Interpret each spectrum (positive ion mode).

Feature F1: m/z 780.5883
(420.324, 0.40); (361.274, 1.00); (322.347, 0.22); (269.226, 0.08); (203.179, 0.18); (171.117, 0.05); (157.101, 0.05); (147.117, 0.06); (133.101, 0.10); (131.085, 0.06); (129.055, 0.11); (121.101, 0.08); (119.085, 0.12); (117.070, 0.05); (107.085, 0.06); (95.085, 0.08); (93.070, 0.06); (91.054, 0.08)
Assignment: Composition C45H83NO7P+; not identified further. RT = 23.0 min.
Peaks: 420.324 C22H47NO4P+; 361.274 C23H37O3+; 322.347 C22H44N+; 269.226 C20H29+; 203.179 C15H23+; 171.117 C13H15+; 157.101 C12H13+; 147.117 C11H15+; 133.101 C10H13+; 131.085 C10H11+; 129.055 C6H9O3+; 121.101 C9H13+; 119.085 C9H11+; 117.070 C9H9+; 107.085 C8H11+; 95.085 C7H11+; 93.070 C7H9+; 91.054 C7H7+

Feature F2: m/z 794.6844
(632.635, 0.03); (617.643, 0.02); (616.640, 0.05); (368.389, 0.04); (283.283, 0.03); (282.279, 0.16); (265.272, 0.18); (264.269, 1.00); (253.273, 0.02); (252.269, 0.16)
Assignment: C48H92NO7+; most likely C48H93NO8 as [M+H-H2O]+. No structure assigned. Likely class: Sphingolipids. RT = 24.3 min.
Peaks: 616.640 C42H82NO+; 282.279 C18H36NO+; 264.269 C18H34N+; 252.269 C17H34N+

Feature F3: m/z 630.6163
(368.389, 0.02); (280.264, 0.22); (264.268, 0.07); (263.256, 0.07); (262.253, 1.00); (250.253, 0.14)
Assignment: Composition C42H80NO2+; not identified further. RT = 24.4 min.
Peaks: 280.264 C18H34NO+; 264.268 C18H34N+; 262.253 C18H32N+; 250.253 C17H32N+

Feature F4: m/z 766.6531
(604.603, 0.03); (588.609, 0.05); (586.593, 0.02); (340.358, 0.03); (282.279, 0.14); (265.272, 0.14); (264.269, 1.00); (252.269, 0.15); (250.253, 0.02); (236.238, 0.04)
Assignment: C46H88NO7+; most likely C46H89NO8 as [M+H-H2O]+. No structure assigned. RT = 23.4 min.
Peaks: 588.609 C40H78NO+; 282.279 C18H36NO+; 264.269 C18H34N+; 252.269 C17H34N+

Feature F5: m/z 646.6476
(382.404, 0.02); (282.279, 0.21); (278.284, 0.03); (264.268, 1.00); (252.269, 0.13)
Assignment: Lipid: Cer 18:1;O2/25:0 (C43H85NO3, [M+H-H2O]+). RT = 25.6 min.
Peaks: 282.279 C18H36NO+; 264.268 C18H34N+; 252.269 C17H34N+

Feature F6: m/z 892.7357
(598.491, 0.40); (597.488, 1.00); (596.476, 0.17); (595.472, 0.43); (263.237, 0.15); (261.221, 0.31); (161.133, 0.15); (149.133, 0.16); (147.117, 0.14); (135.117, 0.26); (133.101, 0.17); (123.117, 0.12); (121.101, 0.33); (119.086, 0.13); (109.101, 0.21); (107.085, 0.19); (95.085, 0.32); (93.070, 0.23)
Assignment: [M+NH4]+ of TG 54:8, C57H94O6 (rule-based lipid annotation). RT = 25.8 min.
Peaks: 597.488 C39H65O4+; 595.472 C39H63O4+; 263.237 C18H31O+; 261.221 C18H29O+; 161.133 C12H17+; 149.133 C11H17+; 147.117 C11H15+; 135.117 C10H15+; 133.101 C10H13+; 123.117 C9H15+; 121.101 C9H13+; 119.086 C9H11+; 109.101 C8H13+; 107.085 C8H11+; 95.085 C7H11+; 93.070 C7H9+

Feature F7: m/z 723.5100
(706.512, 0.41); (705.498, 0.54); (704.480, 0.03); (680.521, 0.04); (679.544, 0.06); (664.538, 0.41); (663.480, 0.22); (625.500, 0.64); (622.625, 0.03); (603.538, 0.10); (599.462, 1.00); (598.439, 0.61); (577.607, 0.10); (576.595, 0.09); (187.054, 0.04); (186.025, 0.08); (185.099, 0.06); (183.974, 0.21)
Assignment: No confident match or formula. RT = 21.0 min

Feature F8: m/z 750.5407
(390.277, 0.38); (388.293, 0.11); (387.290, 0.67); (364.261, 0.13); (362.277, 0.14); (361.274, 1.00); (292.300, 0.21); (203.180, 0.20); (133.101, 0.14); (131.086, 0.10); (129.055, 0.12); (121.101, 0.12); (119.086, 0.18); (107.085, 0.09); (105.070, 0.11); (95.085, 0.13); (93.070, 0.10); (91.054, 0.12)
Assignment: Composition C43H77NO7P+; not identified further. RT = 20.1 min.
Peaks: 390.277 C20H41NO4P+; 387.290 C25H39O3+; 364.261 C18H39NO4P+; 361.274 C23H37O3+; 292.300 C20H38N+; 203.180 C15H23+; 133.101 C10H13+; 131.086 C10H11+; 129.055 C6H9O3+; 121.101 C9H13+; 119.086 C9H11+; 107.085 C8H11+; 105.070 C8H9+; 95.085 C7H11+; 93.070 C7H9+; 91.054 C7H7+

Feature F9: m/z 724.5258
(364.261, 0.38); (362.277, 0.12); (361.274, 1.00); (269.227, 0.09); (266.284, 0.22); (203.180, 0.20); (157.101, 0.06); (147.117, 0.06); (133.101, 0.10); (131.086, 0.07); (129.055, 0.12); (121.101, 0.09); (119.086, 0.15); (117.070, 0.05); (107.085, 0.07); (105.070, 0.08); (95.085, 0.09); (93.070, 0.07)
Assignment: Composition C41H75NO7P+; not identified further. RT = 20.0 min.
Peaks: 364.261 C18H39NO4P+; 361.274 C23H37O3+; 269.227 C20H29+; 266.284 C18H36N+; 203.180 C15H23+; 157.101 C12H13+; 147.117 C11H15+; 133.101 C10H13+; 131.086 C10H11+; 129.055 C6H9O3+; 121.101 C9H13+; 119.086 C9H11+; 117.070 C9H9+; 107.085 C8H11+; 105.070 C8H9+; 95.085 C7H11+; 93.070 C7H9+

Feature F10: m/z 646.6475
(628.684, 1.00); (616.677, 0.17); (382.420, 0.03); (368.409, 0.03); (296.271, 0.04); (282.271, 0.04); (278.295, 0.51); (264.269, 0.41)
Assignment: [M+H-H2O]+ of Cer 18:1;O2/25:0, C43H85NO3 (rule-based lipid annotation). RT = 25.4 min.
Peaks: 264.269 C18H34N+

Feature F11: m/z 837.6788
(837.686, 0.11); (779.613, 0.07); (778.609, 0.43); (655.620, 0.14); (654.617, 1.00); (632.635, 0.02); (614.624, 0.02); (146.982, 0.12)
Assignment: C47H95N2NaO6P+; most likely C47H95N2O6P as [M+Na]+. No structure assigned. RT = 24.3 min.
Peaks: 837.686 C47H95N2NaO6P+ precursor; 778.609 C44H86NNaO6P+ (loss of C3H9N); 146.982 C2H5NaO4P+

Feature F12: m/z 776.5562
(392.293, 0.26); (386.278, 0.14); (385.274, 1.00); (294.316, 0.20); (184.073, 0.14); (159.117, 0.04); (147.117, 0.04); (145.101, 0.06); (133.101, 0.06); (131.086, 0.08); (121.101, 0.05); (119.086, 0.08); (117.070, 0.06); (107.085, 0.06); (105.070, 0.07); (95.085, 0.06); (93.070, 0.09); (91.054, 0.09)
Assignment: Composition C45H79NO7P+; not identified further. RT = 21.3 min.
Peaks: 385.274 C25H37O3+; 294.316 C20H40N+; 184.073 C5H15NO4P+; 147.117 C11H15+; 145.101 C11H13+; 133.101 C10H13+; 131.086 C10H11+; 121.101 C9H13+; 119.086 C9H11+; 117.070 C9H9+; 107.085 C8H11+; 105.070 C8H9+; 95.085 C7H11+; 93.070 C7H9+; 91.054 C7H7+

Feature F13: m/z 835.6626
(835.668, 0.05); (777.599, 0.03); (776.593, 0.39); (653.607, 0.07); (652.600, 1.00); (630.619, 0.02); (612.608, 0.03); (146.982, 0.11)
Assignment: [M+Na]+ of SM 42:2;O2, C47H93N2O6P. RT = 23.4 min.
Peaks: 835.668 C47H93N2NaO6P+ precursor; 776.593 C44H84NNaO6P+ (loss of C3H9N); 146.982 C2H5NaO4P+

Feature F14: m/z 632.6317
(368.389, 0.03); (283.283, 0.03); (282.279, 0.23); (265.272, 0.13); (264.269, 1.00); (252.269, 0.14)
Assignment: ceramide; Cer 18:1;O2/24:0; C42H83NO3; [M+H-H2O]+. RT = 25.1 min.
Peaks: 282.279 C18H36NO+; 264.269 C18H34N+; 252.269 C17H34N+

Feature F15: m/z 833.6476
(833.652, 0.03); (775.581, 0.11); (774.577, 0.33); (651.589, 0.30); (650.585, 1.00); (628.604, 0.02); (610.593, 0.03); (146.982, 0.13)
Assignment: C47H91N2NaO6P+; most likely C47H91N2O6P as [M+Na]+. No structure assigned. RT = 22.1 min.
Peaks: 833.652 C47H91N2NaO6P+ precursor; 774.577 C44H82NNaO6P+ (loss of C3H9N); 146.982 C2H5NaO4P+

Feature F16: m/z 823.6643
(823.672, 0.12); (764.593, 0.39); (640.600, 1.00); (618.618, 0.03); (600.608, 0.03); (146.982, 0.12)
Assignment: C46H93N2NaO6P+; most likely C46H93N2O6P as [M+Na]+. No structure assigned. Likely class: Sphingolipids. RT = 23.9 min.
Peaks: 823.672 C46H93N2NaO6P+ precursor; 764.593 C43H84NNaO6P+ (loss of C3H9N); 146.982 C2H5NaO4P+

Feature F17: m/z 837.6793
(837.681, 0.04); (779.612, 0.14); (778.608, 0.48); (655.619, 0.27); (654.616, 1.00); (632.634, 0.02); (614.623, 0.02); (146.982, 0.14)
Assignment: C47H95N2NaO6P+; most likely C47H95N2O6P as [M+Na]+. No structure assigned. RT = 24.0 min.
Peaks: 837.681 C47H95N2NaO6P+ precursor; 778.608 C44H86NNaO6P+ (loss of C3H9N); 146.982 C2H5NaO4P+

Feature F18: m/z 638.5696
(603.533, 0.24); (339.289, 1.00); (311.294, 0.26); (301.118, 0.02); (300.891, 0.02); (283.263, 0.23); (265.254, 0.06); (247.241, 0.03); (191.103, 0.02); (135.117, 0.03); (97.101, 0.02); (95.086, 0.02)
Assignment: Fragments are those of a diacylglycerol. Mass fits DG 18:1_18:1, C39H72O5, as [M+NH4]+. Chain lengths come from the fragments; sn-positions and double-bond positions are open. RT = 23.2 min.
Peaks: 603.533 C39H71O4+ (loss of H2O + NH3); 339.289 C21H39O3+; 311.294 C20H39O2+; 283.263 C18H35O2+

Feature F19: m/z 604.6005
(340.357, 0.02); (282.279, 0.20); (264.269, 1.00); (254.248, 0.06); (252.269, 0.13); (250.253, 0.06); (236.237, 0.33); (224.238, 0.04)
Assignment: ceramide; Cer 40:1;O2; C40H79NO3; [M+H-H2O]+. RT = 24.4 min.
Peaks: 282.279 C18H36NO+; 264.269 C18H34N+; 254.248 C16H32NO+; 252.269 C17H34N+; 250.253 C17H32N+; 236.237 C16H30N+; 224.238 C15H30N+

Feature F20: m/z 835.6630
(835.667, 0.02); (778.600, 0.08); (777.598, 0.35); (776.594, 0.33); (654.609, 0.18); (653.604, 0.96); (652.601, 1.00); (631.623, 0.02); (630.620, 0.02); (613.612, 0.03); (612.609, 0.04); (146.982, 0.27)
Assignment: [M+Na]+ of SM 42:2;O2, C47H93N2O6P. RT = 23.0 min.
Peaks: 835.667 C47H93N2NaO6P+ precursor; 776.594 C44H84NNaO6P+ (loss of C3H9N); 146.982 C2H5NaO4P+

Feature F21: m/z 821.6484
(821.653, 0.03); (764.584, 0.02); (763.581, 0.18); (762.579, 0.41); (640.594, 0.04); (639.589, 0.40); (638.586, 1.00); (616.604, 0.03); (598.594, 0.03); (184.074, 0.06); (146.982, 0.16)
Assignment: C46H91N2NaO6P+; most likely C46H91N2O6P as [M+Na]+. No structure assigned. RT = 22.5 min.
Peaks: 821.653 C46H91N2NaO6P+ precursor; 762.579 C43H82NNaO6P+ (loss of C3H9N); 146.982 C2H5NaO4P+

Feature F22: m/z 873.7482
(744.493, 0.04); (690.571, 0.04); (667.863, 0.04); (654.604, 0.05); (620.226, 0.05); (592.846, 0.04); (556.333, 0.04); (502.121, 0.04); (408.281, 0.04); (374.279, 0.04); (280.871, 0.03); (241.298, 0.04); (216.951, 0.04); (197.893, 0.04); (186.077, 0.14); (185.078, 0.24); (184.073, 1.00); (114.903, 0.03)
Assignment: Unassigned. RT = 24.2 min

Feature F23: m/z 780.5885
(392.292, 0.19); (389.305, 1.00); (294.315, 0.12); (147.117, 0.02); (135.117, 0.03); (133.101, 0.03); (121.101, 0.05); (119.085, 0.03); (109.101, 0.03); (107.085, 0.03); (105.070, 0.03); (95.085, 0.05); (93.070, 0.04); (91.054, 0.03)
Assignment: Composition C45H83NO7P+; not identified further. RT = 22.7 min.
Peaks: 392.292 C20H43NO4P+; 389.305 C25H41O3+; 294.315 C20H40N+; 121.101 C9H13+; 95.085 C7H11+; 93.070 C7H9+

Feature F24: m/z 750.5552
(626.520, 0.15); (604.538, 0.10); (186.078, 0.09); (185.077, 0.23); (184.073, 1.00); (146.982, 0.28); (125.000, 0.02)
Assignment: No confident match or formula. RT = 21.0 min

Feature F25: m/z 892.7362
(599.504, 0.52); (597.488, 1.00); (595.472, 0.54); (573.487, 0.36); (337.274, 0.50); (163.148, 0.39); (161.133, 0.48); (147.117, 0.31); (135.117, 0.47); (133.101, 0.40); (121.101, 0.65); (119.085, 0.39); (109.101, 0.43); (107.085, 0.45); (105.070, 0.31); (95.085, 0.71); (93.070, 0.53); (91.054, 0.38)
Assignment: triacylglycerol; TG 54:8; C57H94O6; [M+NH4]+. RT = 26.0 min.
Peaks: 599.504 C39H67O4+; 597.488 C39H65O4+; 595.472 C39H63O4+; 573.487 C37H65O4+; 337.274 C21H37O3+; 163.148 C12H19+; 161.133 C12H17+; 147.117 C11H15+; 135.117 C10H15+; 133.101 C10H13+; 121.101 C9H13+; 119.085 C9H11+; 109.101 C8H13+; 107.085 C8H11+; 105.070 C8H9+; 95.085 C7H11+; 93.070 C7H9+; 91.054 C7H7+

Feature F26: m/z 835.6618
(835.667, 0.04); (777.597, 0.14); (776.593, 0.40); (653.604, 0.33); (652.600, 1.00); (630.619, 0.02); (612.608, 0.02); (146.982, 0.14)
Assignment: C47H93N2NaO6P+; most likely C47H93N2O6P as [M+Na]+. No structure assigned. RT = 23.3 min.
Peaks: 835.667 C47H93N2NaO6P+ precursor; 776.593 C44H84NNaO6P+ (loss of C3H9N); 146.982 C2H5NaO4P+

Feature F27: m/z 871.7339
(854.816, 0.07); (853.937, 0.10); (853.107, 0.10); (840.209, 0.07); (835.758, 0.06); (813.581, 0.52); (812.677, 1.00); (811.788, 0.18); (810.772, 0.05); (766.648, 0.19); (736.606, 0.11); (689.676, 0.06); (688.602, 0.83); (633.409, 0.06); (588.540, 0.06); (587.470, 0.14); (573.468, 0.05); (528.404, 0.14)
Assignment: No confident match or formula. RT = 23.2 min

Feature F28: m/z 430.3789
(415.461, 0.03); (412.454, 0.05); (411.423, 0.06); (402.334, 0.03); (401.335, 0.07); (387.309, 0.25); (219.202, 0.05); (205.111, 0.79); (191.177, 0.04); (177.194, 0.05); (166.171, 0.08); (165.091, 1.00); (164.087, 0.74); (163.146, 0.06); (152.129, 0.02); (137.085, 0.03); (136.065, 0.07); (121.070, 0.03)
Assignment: Not annotated. RT = 19.6 min

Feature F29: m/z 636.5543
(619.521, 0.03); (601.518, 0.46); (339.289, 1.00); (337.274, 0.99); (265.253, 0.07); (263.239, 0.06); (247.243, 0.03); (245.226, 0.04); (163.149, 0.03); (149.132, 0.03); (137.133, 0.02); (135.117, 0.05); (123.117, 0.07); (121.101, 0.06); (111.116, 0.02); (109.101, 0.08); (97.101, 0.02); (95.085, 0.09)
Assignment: diacylglycerol; DG 18:1_18:2; C39H70O5; [M+NH4]+. Chain lengths come from the fragments; sn-positions and double-bond positions are open. RT = 22.3 min.
Peaks: 601.518 C39H69O4+ (loss of H2O + NH3); 339.289 C21H39O3+; 337.274 C21H37O3+; 265.253 C18H33O+; 135.117 C10H15+; 123.117 C9H15+; 121.101 C9H13+; 109.101 C8H13+; 95.085 C7H11+

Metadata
Sample origin: Homo sapiens
Acquired on: LTQ Velos ETD
Preparation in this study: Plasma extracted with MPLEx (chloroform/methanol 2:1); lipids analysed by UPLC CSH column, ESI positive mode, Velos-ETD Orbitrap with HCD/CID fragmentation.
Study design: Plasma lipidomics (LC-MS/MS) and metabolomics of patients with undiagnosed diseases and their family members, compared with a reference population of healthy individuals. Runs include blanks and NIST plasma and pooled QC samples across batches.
Material: blood plasma
Method: LC-MS/MS lipidomics, positive mode
Clinical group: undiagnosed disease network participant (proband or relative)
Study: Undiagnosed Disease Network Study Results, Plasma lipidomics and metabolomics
